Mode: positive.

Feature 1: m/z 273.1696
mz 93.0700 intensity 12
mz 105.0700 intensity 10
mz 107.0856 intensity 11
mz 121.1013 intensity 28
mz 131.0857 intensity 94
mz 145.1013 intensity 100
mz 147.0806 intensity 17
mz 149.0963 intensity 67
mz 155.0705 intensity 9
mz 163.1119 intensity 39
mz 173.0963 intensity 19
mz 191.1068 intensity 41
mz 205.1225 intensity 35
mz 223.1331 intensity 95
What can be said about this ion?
Ion C14H25O5+, likely [M+H]+ of C14H24O5; structure open. tR 8.2 min.
Fragment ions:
- 93.0700 C7H9+
- 105.0700 C8H9+
- 107.0856 C8H11+
- 145.1013 C11H13+
- 147.0806 C10H11O+
- 149.0963 C10H13O+
- 155.0705 C8H11O3+
- 163.1119 C11H15O+
- 173.0963 C12H13O+
- 191.1068 C12H15O2+ loss of C2H10O3
- 205.1225 C13H17O2+ loss of CH8O3
- 223.1331 C13H19O3+ loss of CH6O2

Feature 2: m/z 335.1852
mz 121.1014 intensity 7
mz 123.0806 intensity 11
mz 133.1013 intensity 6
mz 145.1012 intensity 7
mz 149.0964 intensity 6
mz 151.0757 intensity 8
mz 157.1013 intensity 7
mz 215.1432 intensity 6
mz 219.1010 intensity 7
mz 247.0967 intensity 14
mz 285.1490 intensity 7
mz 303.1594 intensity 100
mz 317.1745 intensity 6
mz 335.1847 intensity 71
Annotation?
Ion formula C19H27O5+; adduct and structure open. tR 8.2 min.
Fragment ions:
- 145.1012 C11H13+
- 149.0964 C10H13O+
- 151.0757 C9H11O2+
- 157.1013 C12H13+
- 215.1432 C15H19O+
- 219.1010 C13H15O3+
- 247.0967 C14H15O4+ loss of C5H12O
- 285.1490 C18H21O3+ loss of CH6O2
- 303.1594 C18H23O4+ loss of CH4O
- 317.1745 C19H25O4+ loss of H2O
- 335.1847 precursor

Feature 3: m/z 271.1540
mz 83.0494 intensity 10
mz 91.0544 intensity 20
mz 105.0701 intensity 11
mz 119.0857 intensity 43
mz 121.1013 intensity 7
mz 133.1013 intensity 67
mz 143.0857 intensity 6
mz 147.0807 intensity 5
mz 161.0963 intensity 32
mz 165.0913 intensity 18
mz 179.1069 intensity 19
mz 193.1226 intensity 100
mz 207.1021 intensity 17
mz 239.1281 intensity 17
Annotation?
Ion formula C14H23O5+; adduct and structure open. tR 8.2 min.
Fragment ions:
- 83.0494 C5H7O+
- 91.0544 C7H7+
- 105.0701 C8H9+
- 119.0857 C9H11+
- 143.0857 C11H11+
- 147.0807 C10H11O+
- 161.0963 C11H13O+
- 165.0913 C10H13O2+
- 179.1069 C11H15O2+ loss of C3H8O3
- 193.1226 C12H17O2+ loss of C2H6O3
- 207.1021 C12H15O3+ loss of C2H8O2
- 239.1281 C13H19O4+ loss of CH4O

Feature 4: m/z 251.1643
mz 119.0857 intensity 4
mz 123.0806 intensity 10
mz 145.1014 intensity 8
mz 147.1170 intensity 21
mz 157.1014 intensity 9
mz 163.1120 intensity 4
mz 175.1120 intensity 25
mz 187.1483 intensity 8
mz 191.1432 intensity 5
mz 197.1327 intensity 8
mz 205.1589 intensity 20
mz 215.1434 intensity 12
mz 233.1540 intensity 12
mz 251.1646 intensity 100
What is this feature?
Ion C15H23O3+, likely [M+H]+ of C15H22O3; structure open. tR 8.2 min.
Fragment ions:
- 119.0857 C9H11+
- 145.1014 C11H13+
- 147.1170 C11H15+
- 157.1014 C12H13+ loss of C3H10O3
- 163.1120 C11H15O+ loss of C4H8O2
- 175.1120 C12H15O+ loss of C3H8O2
- 187.1483 C14H19+ loss of CH2O2 + H2O
- 191.1432 C13H19O+ loss of C2H4O2
- 197.1327 C15H17+ loss of 3 H2O
- 205.1589 C14H21O+ loss of CH2O2
- 215.1434 C15H19O+ loss of 2 H2O
- 233.1540 C15H21O2+ loss of H2O
- 251.1646 precursor

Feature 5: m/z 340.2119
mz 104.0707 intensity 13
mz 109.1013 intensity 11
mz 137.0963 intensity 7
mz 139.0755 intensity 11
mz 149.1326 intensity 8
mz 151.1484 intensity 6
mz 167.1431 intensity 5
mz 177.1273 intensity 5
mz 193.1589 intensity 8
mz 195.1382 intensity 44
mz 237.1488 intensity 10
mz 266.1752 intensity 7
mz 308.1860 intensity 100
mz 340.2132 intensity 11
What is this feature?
Ion C18H30NO5+, likely [M+H]+ of C18H29NO5; structure open. tR 8.3 min.
Fragment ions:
- 104.0707 C4H10NO2+
- 109.1013 C8H13+
- 137.0963 C9H13O+
- 139.0755 C8H11O2+
- 149.1326 C11H17+
- 151.1484 C11H19+
- 167.1431 C11H19O+
- 177.1273 C12H17O+
- 193.1589 C13H21O+
- 195.1382 C12H19O2+
- 237.1488 C14H21O3+
- 266.1752 C15H24NO3+ loss of C3H6O2
- 308.1860 C17H26NO4+ loss of CH4O
- 340.2132 precursor

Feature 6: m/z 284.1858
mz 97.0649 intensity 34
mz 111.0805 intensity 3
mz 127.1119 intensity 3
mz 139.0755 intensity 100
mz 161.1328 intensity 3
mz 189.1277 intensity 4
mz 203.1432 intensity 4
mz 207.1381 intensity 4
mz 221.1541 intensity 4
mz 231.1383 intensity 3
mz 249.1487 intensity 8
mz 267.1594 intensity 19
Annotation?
Ion formula C15H26NO4+; adduct and structure open. tR 8.3 min.
Fragment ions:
- 97.0649 C6H9O+
- 139.0755 C8H11O2+
- 203.1432 C14H19O+ loss of CH7NO3
- 207.1381 C13H19O2+ loss of C2H7NO2
- 249.1487 C15H21O3+ loss of H2O + NH3
- 267.1594 C15H23O4+ loss of NH3

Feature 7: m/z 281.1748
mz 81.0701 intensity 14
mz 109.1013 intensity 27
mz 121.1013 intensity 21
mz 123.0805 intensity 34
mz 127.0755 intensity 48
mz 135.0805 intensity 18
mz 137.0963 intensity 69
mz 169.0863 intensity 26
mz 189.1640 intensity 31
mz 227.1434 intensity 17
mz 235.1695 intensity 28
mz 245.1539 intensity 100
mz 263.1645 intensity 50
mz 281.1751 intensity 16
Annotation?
Ion formula C16H25O4+; adduct and structure open. tR 8.3 min.
Fragment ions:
- 81.0701 C6H9+
- 109.1013 C8H13+
- 127.0755 C7H11O2+
- 135.0805 C9H11O+
- 137.0963 C9H13O+
- 169.0863 C9H13O3+
- 189.1640 C14H21+ loss of C2H4O4
- 227.1434 C16H19O+ loss of 3 H2O
- 235.1695 C15H23O2+ loss of CH2O2
- 245.1539 C16H21O2+ loss of 2 H2O
- 263.1645 C16H23O3+ loss of H2O
- 281.1751 precursor

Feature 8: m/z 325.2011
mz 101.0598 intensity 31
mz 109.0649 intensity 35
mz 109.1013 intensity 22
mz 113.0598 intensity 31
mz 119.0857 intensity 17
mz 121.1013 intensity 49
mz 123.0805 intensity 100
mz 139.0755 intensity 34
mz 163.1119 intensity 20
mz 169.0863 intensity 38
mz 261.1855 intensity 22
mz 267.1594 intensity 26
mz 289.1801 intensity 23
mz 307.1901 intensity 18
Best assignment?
Ion formula C18H29O5+; adduct and structure open. tR 8.3 min.
Fragment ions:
- 101.0598 C5H9O2+
- 109.0649 C7H9O+
- 109.1013 C8H13+
- 113.0598 C6H9O2+
- 119.0857 C9H11+
- 139.0755 C8H11O2+
- 163.1119 C11H15O+
- 169.0863 C9H13O3+
- 261.1855 C17H25O2+ loss of CH2O2 + H2O
- 267.1594 C15H23O4+ loss of C3H6O
- 289.1801 C18H25O3+ loss of 2 H2O
- 307.1901 C18H27O4+ loss of H2O

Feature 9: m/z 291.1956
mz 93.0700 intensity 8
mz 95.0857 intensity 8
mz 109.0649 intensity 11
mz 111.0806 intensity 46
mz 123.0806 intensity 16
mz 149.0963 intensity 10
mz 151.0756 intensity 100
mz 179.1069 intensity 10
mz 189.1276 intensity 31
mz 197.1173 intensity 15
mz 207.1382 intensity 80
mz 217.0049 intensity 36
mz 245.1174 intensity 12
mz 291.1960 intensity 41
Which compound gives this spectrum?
Ion formula C18H27O3+; adduct and structure open. tR 8.3 min.
Fragment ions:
- 93.0700 C7H9+
- 95.0857 C7H11+
- 109.0649 C7H9O+
- 111.0806 C7H11O+
- 149.0963 C10H13O+
- 151.0756 C9H11O2+
- 179.1069 C11H15O2+
- 189.1276 C13H17O+
- 197.1173 C11H17O3+ loss of C7H10
- 207.1382 C13H19O2+ loss of C5H8O
- 291.1960 precursor

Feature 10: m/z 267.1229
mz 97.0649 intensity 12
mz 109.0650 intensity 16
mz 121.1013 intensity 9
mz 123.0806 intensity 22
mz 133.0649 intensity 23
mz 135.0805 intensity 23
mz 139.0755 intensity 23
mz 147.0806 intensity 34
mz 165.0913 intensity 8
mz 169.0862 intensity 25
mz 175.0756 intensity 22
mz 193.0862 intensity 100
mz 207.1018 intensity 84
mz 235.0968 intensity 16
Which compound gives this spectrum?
Ion formula C14H19O5+; adduct and structure open. tR 8.3 min.
Fragment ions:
- 97.0649 C6H9O+
- 109.0650 C7H9O+
- 133.0649 C9H9O+
- 135.0805 C9H11O+
- 139.0755 C8H11O2+
- 147.0806 C10H11O+
- 165.0913 C10H13O2+
- 169.0862 C9H13O3+ loss of C5H6O2
- 175.0756 C11H11O2+ loss of C3H8O3
- 193.0862 C11H13O3+ loss of C3H6O2
- 207.1018 C12H15O3+ loss of C2H4O2
- 235.0968 C13H15O4+ loss of CH4O

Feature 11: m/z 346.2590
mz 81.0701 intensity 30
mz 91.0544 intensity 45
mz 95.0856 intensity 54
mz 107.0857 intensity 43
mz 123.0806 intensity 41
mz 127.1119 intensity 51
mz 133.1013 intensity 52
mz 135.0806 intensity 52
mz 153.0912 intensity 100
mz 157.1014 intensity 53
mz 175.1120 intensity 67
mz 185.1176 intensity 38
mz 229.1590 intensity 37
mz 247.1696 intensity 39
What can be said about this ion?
Ion formula C18H36NO5+; adduct and structure open. tR 8.4 min.
Fragment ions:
- 81.0701 C6H9+
- 91.0544 C7H7+
- 95.0856 C7H11+
- 107.0857 C8H11+
- 127.1119 C8H15O+
- 135.0806 C9H11O+
- 153.0912 C9H13O2+
- 157.1014 C12H13+
- 175.1120 C12H15O+
- 185.1176 C10H17O3+
- 229.1590 C16H21O+
- 247.1696 C16H23O2+ loss of C2H13NO3

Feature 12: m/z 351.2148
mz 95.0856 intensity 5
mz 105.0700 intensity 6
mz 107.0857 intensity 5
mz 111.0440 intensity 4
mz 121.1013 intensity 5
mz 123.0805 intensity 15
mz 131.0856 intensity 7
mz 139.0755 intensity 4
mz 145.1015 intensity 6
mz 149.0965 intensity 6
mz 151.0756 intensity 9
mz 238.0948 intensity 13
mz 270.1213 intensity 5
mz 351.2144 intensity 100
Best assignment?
Ion C18H32NaO5+, likely [M+Na]+ of C18H32O5; structure open. Another ion of the same compound would help confirm this. tR 8.4 min.
Fragment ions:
- 95.0856 C7H11+
- 105.0700 C8H9+
- 107.0857 C8H11+
- 111.0440 C6H7O2+
- 139.0755 C8H11O2+
- 145.1015 C11H13+
- 149.0965 C10H13O+
- 151.0756 C9H11O2+
- 351.2144 precursor

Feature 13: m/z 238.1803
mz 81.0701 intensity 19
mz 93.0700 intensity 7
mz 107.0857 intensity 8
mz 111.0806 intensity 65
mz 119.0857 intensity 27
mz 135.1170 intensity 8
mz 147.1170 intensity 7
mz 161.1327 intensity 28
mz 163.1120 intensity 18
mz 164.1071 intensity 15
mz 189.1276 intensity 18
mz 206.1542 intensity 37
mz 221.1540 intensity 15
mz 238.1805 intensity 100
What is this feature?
Ion formula C14H24NO2+; adduct and structure open. tR 8.4 min.
Fragment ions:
- 81.0701 C6H9+
- 93.0700 C7H9+
- 107.0857 C8H11+
- 111.0806 C7H11O+
- 119.0857 C9H11+
- 135.1170 C10H15+
- 147.1170 C11H15+ loss of C3H9NO2
- 161.1327 C12H17+ loss of C2H7NO2
- 163.1120 C11H15O+ loss of C3H9NO
- 164.1071 C10H14NO+ loss of C4H10O
- 189.1276 C13H17O+ loss of CH7NO
- 206.1542 C13H20NO+ loss of CH4O
- 221.1540 C14H21O2+ loss of NH3
- 238.1805 precursor

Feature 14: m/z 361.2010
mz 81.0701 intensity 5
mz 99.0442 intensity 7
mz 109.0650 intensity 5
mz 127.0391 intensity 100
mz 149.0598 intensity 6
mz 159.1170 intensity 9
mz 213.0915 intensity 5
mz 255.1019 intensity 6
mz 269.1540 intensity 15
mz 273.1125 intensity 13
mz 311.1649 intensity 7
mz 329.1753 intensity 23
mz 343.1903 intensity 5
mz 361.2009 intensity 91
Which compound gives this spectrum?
Ion C21H29O5+, likely [M+H]+ of C21H28O5; structure open. tR 8.4 min.
Fragment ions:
- 81.0701 C6H9+
- 99.0442 C5H7O2+
- 109.0650 C7H9O+
- 127.0391 C6H7O3+
- 149.0598 C9H9O2+
- 159.1170 C12H15+
- 213.0915 C14H13O2+
- 269.1540 C18H21O2+ loss of C3H8O3
- 273.1125 C16H17O4+ loss of C5H12O
- 311.1649 C20H23O3+ loss of CH6O2
- 329.1753 C20H25O4+ loss of CH4O
- 343.1903 C21H27O4+ loss of H2O
- 361.2009 precursor

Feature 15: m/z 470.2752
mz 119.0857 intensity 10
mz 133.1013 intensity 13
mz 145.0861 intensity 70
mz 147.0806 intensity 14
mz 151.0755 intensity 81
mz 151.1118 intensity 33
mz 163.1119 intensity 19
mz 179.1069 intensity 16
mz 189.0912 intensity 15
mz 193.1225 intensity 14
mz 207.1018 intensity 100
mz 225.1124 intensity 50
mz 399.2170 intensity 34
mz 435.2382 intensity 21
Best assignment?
Ion C24H40NO8+, likely [M+NH4]+ of C24H36O8; structure open. tR 8.4 min.
Fragment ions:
- 119.0857 C9H11+
- 145.0861 C7H13O3+
- 147.0806 C10H11O+
- 151.0755 C9H11O2+
- 151.1118 C10H15O+
- 163.1119 C11H15O+
- 179.1069 C11H15O2+
- 189.0912 C12H13O2+
- 193.1225 C12H17O2+
- 207.1018 C12H15O3+
- 225.1124 C12H17O4+
- 399.2170 C24H31O5+ loss of H9NO3
- 435.2382 C24H35O7+ loss of H2O + NH3

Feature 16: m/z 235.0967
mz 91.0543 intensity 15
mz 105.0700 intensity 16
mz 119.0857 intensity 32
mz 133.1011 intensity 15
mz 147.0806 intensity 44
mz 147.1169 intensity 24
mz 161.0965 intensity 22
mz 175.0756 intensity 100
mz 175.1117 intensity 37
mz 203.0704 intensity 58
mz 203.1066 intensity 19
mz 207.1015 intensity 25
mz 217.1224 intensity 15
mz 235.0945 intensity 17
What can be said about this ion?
Ion formula C13H15O4+; adduct and structure open. tR 8.5 min.
Fragment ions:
- 91.0543 C7H7+
- 105.0700 C8H9+
- 119.0857 C9H11+
- 147.0806 C10H11O+ loss of C3H4O3
- 147.1169 C11H15+ loss of C2O4
- 161.0965 C11H13O+ loss of C2H2O3
- 175.0756 C11H11O2+ loss of C2H4O2
- 203.0704 C12H11O3+ loss of CH4O
- 207.1015 C12H15O3+ loss of CO
- 235.0945 precursor

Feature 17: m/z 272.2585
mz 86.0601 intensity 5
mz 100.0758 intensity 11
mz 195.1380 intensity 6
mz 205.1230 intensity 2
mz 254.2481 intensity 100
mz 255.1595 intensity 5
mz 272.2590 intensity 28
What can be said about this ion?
Ion C16H34NO2+, likely [M+H]+ of C16H33NO2; structure open. tR 8.5 min.
Ranked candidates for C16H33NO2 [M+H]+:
- 0.11 CCCCCCCCCCCCN1CCOC(O)C1 (in silico)
- 0.89 none of these
Fragment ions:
- 86.0601 C4H8NO+
- 100.0758 C5H10NO+
- 254.2481 C16H32NO+ loss of H2O
- 272.2590 precursor

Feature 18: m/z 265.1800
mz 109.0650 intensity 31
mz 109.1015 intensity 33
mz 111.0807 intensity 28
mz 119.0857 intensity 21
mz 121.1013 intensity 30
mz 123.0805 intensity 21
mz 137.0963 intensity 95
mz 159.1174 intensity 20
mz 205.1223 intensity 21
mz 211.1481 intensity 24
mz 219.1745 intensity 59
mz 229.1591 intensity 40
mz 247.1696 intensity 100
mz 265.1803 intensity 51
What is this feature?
Ion formula C16H25O3+; adduct and structure open. tR 8.6 min.
Fragment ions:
- 109.0650 C7H9O+
- 109.1015 C8H13+
- 111.0807 C7H11O+
- 119.0857 C9H11+
- 137.0963 C9H13O+
- 159.1174 C12H15+
- 205.1223 C13H17O2+ loss of C3H8O
- 211.1481 C16H19+ loss of 3 H2O
- 219.1745 C15H23O+ loss of CH2O2
- 229.1591 C16H21O+ loss of 2 H2O
- 247.1696 C16H23O2+ loss of H2O
- 265.1803 precursor

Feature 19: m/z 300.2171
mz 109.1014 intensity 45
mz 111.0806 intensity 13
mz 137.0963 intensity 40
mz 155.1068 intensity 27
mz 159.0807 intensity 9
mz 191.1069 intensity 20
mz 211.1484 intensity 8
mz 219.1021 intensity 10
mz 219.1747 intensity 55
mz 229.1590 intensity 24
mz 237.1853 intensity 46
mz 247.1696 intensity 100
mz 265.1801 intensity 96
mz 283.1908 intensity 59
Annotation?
Ion C16H30NO4+, likely [M+NH4]+ of C16H26O4; structure open. tR 8.6 min.
Fragment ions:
- 109.1014 C8H13+
- 111.0806 C7H11O+
- 137.0963 C9H13O+
- 155.1068 C9H15O2+
- 159.0807 C11H11O+
- 211.1484 C16H19+ loss of H11NO4
- 219.1747 C15H23O+ loss of CH7NO3
- 229.1590 C16H21O+ loss of H9NO3
- 237.1853 C15H25O2+ loss of CH5NO2
- 247.1696 C16H23O2+ loss of 2 H2O + NH3
- 265.1801 C16H25O3+ loss of H2O + NH3
- 283.1908 C16H27O4+ loss of NH3

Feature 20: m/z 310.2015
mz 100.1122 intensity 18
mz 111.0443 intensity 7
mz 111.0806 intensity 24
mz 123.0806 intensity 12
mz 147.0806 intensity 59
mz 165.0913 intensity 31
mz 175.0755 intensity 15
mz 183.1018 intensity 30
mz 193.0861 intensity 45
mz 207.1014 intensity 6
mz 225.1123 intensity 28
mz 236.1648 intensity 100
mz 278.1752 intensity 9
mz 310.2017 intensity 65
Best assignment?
Ion formula C17H28NO4+; adduct and structure open. tR 8.6 min.
Fragment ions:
- 100.1122 C6H14N+
- 111.0443 C6H7O2+
- 111.0806 C7H11O+
- 147.0806 C10H11O+
- 165.0913 C10H13O2+
- 183.1018 C10H15O3+
- 193.0861 C11H13O3+
- 207.1014 C12H15O3+
- 225.1123 C12H17O4+ loss of C5H11N
- 236.1648 C14H22NO2+ loss of C3H6O2
- 278.1752 C16H24NO3+ loss of CH4O
- 310.2017 precursor

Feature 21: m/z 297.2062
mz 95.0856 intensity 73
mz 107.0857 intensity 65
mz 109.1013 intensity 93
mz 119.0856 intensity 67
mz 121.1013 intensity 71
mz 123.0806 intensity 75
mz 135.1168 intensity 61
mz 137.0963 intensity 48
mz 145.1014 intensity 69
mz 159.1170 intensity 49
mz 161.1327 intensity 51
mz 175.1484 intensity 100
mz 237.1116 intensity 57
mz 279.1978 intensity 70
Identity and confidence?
Ion formula C17H29O4+; adduct and structure open. tR 8.6 min.
Fragment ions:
- 95.0856 C7H11+
- 107.0857 C8H11+
- 109.1013 C8H13+
- 119.0856 C9H11+
- 135.1168 C10H15+
- 137.0963 C9H13O+
- 145.1014 C11H13+
- 159.1170 C12H15+
- 161.1327 C12H17+
- 175.1484 C13H19+

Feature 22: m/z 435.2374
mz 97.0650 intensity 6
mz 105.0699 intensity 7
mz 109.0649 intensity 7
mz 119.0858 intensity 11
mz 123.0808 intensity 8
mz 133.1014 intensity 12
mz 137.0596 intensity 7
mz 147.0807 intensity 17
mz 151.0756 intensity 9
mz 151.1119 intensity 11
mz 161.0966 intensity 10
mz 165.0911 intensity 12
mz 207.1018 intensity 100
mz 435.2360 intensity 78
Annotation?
Ion formula C24H35O7+; adduct and structure open. tR 8.6 min.
Fragment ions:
- 97.0650 C6H9O+
- 105.0699 C8H9+
- 109.0649 C7H9O+
- 119.0858 C9H11+
- 137.0596 C8H9O2+
- 147.0807 C10H11O+
- 151.0756 C9H11O2+
- 151.1119 C10H15O+
- 161.0966 C11H13O+
- 165.0911 C10H13O2+
- 207.1018 C12H15O3+
- 435.2360 precursor

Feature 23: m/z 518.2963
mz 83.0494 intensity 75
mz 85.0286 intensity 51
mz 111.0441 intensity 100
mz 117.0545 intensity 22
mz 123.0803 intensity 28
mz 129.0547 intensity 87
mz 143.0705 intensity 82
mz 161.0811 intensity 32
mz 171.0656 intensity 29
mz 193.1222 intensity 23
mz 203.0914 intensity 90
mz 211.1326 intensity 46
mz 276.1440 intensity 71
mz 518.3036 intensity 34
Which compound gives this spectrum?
Ion formula C25H44NO10+; adduct and structure open. tR 8.6 min.
Fragment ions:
- 83.0494 C5H7O+
- 85.0286 C4H5O2+
- 111.0441 C6H7O2+
- 117.0545 C5H9O3+
- 129.0547 C6H9O3+
- 143.0705 C7H11O3+
- 161.0811 C7H13O4+
- 171.0656 C8H11O4+
- 193.1222 C12H17O2+
- 203.0914 C9H15O5+
- 211.1326 C12H19O3+
- 276.1440 C12H22NO6+

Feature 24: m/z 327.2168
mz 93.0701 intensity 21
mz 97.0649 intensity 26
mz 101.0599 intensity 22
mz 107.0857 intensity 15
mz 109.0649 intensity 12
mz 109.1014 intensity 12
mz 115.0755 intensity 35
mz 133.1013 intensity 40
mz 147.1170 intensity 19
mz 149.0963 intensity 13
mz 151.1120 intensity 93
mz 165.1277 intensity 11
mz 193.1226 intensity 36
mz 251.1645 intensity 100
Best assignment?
Ion formula probably C18H31O5+. tR 8.7 min.
Fragment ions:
- 93.0701 C7H9+
- 97.0649 C6H9O+
- 101.0599 C5H9O2+
- 107.0857 C8H11+
- 109.0649 C7H9O+
- 109.1014 C8H13+
- 115.0755 C6H11O2+
- 147.1170 C11H15+
- 149.0963 C10H13O+
- 151.1120 C10H15O+
- 165.1277 C11H17O+
- 193.1226 C12H17O2+
- 251.1645 C15H23O3+ loss of C3H8O2

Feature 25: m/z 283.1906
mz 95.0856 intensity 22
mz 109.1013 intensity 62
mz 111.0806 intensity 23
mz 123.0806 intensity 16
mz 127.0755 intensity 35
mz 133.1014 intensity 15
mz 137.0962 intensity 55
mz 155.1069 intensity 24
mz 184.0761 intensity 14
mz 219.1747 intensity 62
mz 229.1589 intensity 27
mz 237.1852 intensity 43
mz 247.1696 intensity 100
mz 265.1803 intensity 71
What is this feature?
Ion formula C16H27O4+; adduct and structure open. tR 8.7 min.
Fragment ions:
- 95.0856 C7H11+
- 109.1013 C8H13+
- 111.0806 C7H11O+
- 127.0755 C7H11O2+
- 137.0962 C9H13O+
- 155.1069 C9H15O2+
- 219.1747 C15H23O+ loss of CH2O2 + H2O
- 229.1589 C16H21O+ loss of 3 H2O
- 237.1852 C15H25O2+ loss of CH2O2
- 247.1696 C16H23O2+ loss of 2 H2O
- 265.1803 C16H25O3+ loss of H2O

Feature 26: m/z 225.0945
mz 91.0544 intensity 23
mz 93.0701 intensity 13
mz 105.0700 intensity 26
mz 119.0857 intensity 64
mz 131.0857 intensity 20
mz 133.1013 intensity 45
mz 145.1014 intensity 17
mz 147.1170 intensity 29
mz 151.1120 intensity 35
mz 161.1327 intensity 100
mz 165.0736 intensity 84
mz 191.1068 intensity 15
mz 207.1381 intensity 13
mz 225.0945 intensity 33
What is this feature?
Ion formula probably C12H17O2S+. tR 8.7 min.
Fragment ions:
- 91.0544 C7H7+
- 93.0701 C7H9+
- 105.0700 C8H9+
- 119.0857 C9H11+
- 145.1014 C11H13+ loss of CH4O2S
- 147.1170 C11H15+ loss of CH2O2S
- 151.1120 C10H15O+ loss of C2H2OS
- 161.1327 C12H17+ loss of O2S
- 165.0736 C10H13S+ loss of C2H4O2
- 191.1068 C12H15O2+ loss of H2S
- 225.0945 precursor

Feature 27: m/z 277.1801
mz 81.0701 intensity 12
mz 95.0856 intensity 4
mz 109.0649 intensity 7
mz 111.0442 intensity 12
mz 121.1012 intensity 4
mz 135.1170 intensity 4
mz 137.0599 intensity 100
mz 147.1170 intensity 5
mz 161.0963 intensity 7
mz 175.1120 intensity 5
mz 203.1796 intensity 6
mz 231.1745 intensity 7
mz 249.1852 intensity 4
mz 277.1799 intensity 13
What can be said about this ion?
Ion formula C17H25O3+; adduct and structure open. tR 8.7 min.
Fragment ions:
- 81.0701 C6H9+
- 109.0649 C7H9O+
- 111.0442 C6H7O2+
- 137.0599 C8H9O2+
- 147.1170 C11H15+
- 161.0963 C11H13O+
- 175.1120 C12H15O+
- 203.1796 C15H23+ loss of C2H2O3
- 231.1745 C16H23O+ loss of CH2O2
- 249.1852 C16H25O2+ loss of CO
- 277.1799 precursor

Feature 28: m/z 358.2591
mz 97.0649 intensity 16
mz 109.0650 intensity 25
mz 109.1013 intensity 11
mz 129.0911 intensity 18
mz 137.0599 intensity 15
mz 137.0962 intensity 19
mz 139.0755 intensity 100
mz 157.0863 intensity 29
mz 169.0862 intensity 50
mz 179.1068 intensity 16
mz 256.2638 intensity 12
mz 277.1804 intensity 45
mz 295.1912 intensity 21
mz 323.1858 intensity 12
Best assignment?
Ion C19H36NO5+, likely [M+NH4]+ of C19H32O5; structure open. tR 8.7 min.
Fragment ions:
- 97.0649 C6H9O+
- 109.0650 C7H9O+
- 109.1013 C8H13+
- 129.0911 C7H13O2+
- 137.0599 C8H9O2+
- 137.0962 C9H13O+
- 139.0755 C8H11O2+
- 157.0863 C8H13O3+
- 169.0862 C9H13O3+
- 179.1068 C11H15O2+
- 256.2638 C16H34NO+
- 277.1804 C17H25O3+ loss of C2H11NO2
- 295.1912 C17H27O4+ loss of C2H9NO

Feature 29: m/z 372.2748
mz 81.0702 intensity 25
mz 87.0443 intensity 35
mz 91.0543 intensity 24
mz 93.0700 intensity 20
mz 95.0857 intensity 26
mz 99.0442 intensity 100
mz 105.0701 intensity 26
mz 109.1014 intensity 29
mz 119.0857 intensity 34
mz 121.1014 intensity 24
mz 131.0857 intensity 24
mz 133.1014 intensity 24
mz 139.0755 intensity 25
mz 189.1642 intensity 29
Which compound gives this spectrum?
Ion formula C20H38NO5+; adduct and structure open. tR 8.7 min.
Fragment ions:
- 81.0702 C6H9+
- 87.0443 C4H7O2+
- 91.0543 C7H7+
- 93.0700 C7H9+
- 95.0857 C7H11+
- 99.0442 C5H7O2+
- 105.0701 C8H9+
- 109.1014 C8H13+
- 119.0857 C9H11+
- 139.0755 C8H11O2+
- 189.1642 C14H21+

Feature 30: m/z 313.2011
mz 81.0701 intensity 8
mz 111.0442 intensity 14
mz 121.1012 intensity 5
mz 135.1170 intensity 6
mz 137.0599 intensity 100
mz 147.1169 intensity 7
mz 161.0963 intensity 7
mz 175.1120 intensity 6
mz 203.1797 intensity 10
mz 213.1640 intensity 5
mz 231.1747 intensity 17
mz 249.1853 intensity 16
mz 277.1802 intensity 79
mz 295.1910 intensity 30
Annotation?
Ion formula C17H29O5+; adduct and structure open. tR 8.7 min.
Fragment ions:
- 81.0701 C6H9+
- 111.0442 C6H7O2+
- 135.1170 C10H15+
- 137.0599 C8H9O2+
- 147.1169 C11H15+
- 161.0963 C11H13O+
- 203.1797 C15H23+
- 213.1640 C16H21+
- 231.1747 C16H23O+ loss of CH6O4
- 249.1853 C16H25O2+ loss of CH2O2 + H2O
- 277.1802 C17H25O3+ loss of 2 H2O
- 295.1910 C17H27O4+ loss of H2O

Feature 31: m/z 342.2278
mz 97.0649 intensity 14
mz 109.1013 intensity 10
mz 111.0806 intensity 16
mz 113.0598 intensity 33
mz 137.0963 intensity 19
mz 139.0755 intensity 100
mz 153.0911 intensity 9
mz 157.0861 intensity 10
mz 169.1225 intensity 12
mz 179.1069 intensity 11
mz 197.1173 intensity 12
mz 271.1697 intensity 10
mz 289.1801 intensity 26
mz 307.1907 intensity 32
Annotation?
Ion formula C18H32NO5+; adduct and structure open. tR 8.8 min.
Fragment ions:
- 97.0649 C6H9O+
- 109.1013 C8H13+
- 111.0806 C7H11O+
- 113.0598 C6H9O2+
- 137.0963 C9H13O+
- 139.0755 C8H11O2+
- 153.0911 C9H13O2+
- 157.0861 C8H13O3+
- 169.1225 C10H17O2+
- 179.1069 C11H15O2+
- 197.1173 C11H17O3+
- 271.1697 C18H23O2+ loss of H9NO3
- 289.1801 C18H25O3+ loss of 2 H2O + NH3
- 307.1907 C18H27O4+ loss of H2O + NH3

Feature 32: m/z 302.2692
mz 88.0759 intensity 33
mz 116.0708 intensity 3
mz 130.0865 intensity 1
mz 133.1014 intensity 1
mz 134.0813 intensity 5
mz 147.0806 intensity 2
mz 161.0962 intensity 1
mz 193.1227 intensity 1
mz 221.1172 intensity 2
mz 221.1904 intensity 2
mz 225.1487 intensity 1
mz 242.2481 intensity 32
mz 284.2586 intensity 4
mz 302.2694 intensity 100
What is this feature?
Ion formula C17H36NO3+; adduct and structure open. Class: Carboxylic acids and derivatives. tR 8.8 min.
Fragment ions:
- 88.0759 C4H10NO+
- 116.0708 C5H10NO2+
- 134.0813 C5H12NO3+
- 221.1904 C15H25O+ loss of C2H11NO2
- 242.2481 C15H32NO+ loss of C2H4O2
- 284.2586 C17H34NO2+ loss of H2O
- 302.2694 precursor

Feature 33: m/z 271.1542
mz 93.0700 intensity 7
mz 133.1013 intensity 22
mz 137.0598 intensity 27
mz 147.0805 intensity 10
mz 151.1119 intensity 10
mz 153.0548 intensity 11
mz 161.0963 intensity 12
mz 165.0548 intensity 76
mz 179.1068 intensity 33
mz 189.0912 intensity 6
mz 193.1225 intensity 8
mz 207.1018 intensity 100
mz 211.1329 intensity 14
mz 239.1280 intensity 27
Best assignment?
Ion C14H23O5+, likely [M+H]+ of C14H22O5; structure open. tR 8.8 min.
Fragment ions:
- 93.0700 C7H9+
- 137.0598 C8H9O2+
- 147.0805 C10H11O+
- 151.1119 C10H15O+
- 153.0548 C8H9O3+
- 161.0963 C11H13O+
- 179.1068 C11H15O2+ loss of C3H8O3
- 189.0912 C12H13O2+ loss of C2H10O3
- 193.1225 C12H17O2+ loss of C2H6O3
- 207.1018 C12H15O3+ loss of C2H8O2
- 211.1329 C12H19O3+ loss of C2H4O2
- 239.1280 C13H19O4+ loss of CH4O

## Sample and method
Species: Pseudo-nitzschia cuspidata
MS platform: Q Exactive
Treatment: jasmonic acid
Method: Q Exactive
Data set: 220420 PcuspJA EnvMetabOrbi
Tags: Ocean
Repository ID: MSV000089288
